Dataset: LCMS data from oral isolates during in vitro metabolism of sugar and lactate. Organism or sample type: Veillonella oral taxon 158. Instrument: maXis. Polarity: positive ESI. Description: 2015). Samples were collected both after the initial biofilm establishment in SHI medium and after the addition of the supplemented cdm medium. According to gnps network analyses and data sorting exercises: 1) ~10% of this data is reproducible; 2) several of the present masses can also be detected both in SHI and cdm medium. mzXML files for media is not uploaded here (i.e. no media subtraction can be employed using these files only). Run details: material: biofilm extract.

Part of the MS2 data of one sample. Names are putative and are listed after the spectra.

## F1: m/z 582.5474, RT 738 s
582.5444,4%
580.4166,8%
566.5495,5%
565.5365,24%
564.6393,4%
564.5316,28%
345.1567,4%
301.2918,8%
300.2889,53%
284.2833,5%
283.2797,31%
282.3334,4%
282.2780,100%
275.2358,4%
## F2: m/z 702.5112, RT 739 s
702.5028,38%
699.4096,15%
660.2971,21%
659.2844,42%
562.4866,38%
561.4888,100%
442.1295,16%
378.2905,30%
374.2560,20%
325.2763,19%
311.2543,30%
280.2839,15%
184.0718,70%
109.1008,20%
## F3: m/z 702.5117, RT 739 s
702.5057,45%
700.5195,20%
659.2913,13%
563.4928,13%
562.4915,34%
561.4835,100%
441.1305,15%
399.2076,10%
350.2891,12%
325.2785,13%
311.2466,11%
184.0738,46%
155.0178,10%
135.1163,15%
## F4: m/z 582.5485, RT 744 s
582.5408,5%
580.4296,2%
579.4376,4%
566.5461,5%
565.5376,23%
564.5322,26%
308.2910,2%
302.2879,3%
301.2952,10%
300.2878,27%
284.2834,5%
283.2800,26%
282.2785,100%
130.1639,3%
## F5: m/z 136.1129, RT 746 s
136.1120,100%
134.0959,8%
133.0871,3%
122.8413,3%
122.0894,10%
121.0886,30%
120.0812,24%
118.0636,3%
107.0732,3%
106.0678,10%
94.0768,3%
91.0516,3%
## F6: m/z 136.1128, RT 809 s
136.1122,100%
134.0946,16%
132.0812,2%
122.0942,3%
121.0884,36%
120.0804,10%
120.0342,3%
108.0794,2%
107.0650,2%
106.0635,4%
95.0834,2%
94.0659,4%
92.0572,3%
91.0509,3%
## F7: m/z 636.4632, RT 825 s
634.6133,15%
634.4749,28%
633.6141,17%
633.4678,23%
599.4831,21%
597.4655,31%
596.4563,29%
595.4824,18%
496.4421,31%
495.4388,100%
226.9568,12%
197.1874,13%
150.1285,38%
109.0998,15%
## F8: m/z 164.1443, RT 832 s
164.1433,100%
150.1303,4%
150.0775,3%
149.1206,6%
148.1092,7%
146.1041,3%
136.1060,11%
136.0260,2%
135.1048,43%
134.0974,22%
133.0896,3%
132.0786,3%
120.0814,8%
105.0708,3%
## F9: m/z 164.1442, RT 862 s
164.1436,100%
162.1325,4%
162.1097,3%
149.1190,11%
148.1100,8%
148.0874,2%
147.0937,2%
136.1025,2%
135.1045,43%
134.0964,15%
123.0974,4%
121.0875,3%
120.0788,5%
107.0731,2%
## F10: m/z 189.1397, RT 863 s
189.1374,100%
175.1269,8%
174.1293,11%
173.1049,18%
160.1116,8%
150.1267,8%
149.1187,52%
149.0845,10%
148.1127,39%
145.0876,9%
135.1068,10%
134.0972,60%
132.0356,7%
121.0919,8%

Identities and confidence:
F1 (582.5474): The ion is C36H72NO4+.
Peak formulas, by exact mass: m/z 275.2358 C19H31O+; m/z 282.2780 C18H36NO+; m/z 300.2889 C18H38NO2+; m/z 564.5316 C36H70NO3+ (loss of H2O); m/z 582.5444 precursor
F2 (702.5112): The ion is C38H73NO8P+. Likely class: Glycerophospholipids.
Peak formulas, by exact mass: m/z 109.1008 C8H13+; m/z 184.0718 C5H15NO4P+; m/z 311.2543 C19H35O3+; m/z 561.4888 C36H65O4+ (loss of C2H8NO4P); m/z 702.5028 precursor
F3 (702.5117): Tentative composition C38H73NO8P+.
Peak formulas, by exact mass: m/z 135.1163 C10H15+; m/z 350.2891 C18H40NO5+; m/z 561.4835 C36H65O4+ (loss of C2H8NO4P); m/z 562.4915 C32H69NO4P+ (loss of C6H4O4); m/z 702.5057 precursor
F4 (582.5485): Ion C36H72NO4+, likely [M+H]+ of C36H71NO4; structure open.
Peak formulas, by exact mass: m/z 282.2785 C18H36NO+; m/z 300.2878 C18H38NO2+; m/z 564.5322 C36H70NO3+ (loss of H2O); m/z 582.5408 precursor
F5 (136.1129): The ion is C9H14N+.
Peak formulas, by exact mass: m/z 120.0812 C8H10N+ (loss of CH4); m/z 136.1120 precursor
F6 (136.1128): The ion is C9H14N+. Likely class: Pyridines and derivatives.
Peak formulas, by exact mass: m/z 94.0659 C6H8N+ (loss of C3H6); m/z 106.0635 C7H8N+ (loss of C2H6); m/z 108.0794 C7H10N+ (loss of C2H4); m/z 120.0804 C8H10N+ (loss of CH4); m/z 136.1122 precursor
F7 (636.4632): PE 28:0, C33H66NO8P, [M+H]+; phosphatidylethanolamine by its class-specific fragments.
Peak formulas, by exact mass: m/z 109.0998 C8H13+; m/z 150.1285 C10H16N+; m/z 197.1874 C13H25O+; m/z 495.4388 C31H59O4+ (loss of C2H8NO4P)
F8 (164.1443): Ion C11H18N+, likely [M+H]+ of C11H17N; structure open. Likely class: Pyridines and derivatives.
Peak formulas, by exact mass: m/z 105.0708 C8H9+ (loss of C3H9N); m/z 120.0814 C8H10N+ (loss of C3H8); m/z 134.0974 C9H12N+ (loss of C2H6); m/z 164.1433 precursor
F9 (164.1442): Ion C11H18N+, likely [M+H]+ of C11H17N; structure open.
Peak formulas, by exact mass: m/z 120.0788 C8H10N+ (loss of C3H8); m/z 134.0964 C9H12N+ (loss of C2H6); m/z 148.1100 C10H14N+ (loss of CH4); m/z 164.1436 precursor
F10 (189.1397): The ion is C12H17N2+.
Peak formulas, by exact mass: m/z 134.0972 C9H12N+ (loss of C3H5N); m/z 148.1127 C10H14N+ (loss of C2H3N); m/z 150.1267 C10H16N+ (loss of C2HN); m/z 160.1116 C11H14N+ (loss of CH3N); m/z 173.1049 C11H13N2+ (loss of CH4); m/z 189.1374 precursor
